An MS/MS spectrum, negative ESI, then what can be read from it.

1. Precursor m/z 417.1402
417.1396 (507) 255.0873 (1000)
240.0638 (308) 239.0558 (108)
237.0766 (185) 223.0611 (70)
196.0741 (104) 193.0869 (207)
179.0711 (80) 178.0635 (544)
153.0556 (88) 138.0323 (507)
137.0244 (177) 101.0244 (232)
C18H25O11-; most likely C18H26O11 as [M-H]-. No structure assigned. CE 27.5.
Assigned peaks: m/z 101.0244 C4H5O3- | m/z 137.0244 C7H5O3- | m/z 138.0323 C7H6O3-• | m/z 153.0556 C8H9O3- | m/z 178.0635 C10H10O3-• | m/z 179.0711 C10H11O3- | m/z 193.0869 C11H13O3- | m/z 196.0741 C10H12O4-• | m/z 223.0611 C11H11O5- (C7H14O6 lost) | m/z 237.0766 C12H13O5- (C6H12O6 lost) | m/z 239.0558 C11H11O6- (C7H14O5 lost) | m/z 240.0638 C11H12O6-• | m/z 255.0873 C12H15O6- (C6H10O5 lost) | m/z 417.1396 C18H25O11- precursor

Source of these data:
Species named by the depositors: Ardisia japonica
MS platform: Q Exactive
Data set: Reference metabolome of Ardisia japonica, several tissues, redundant spectra removed
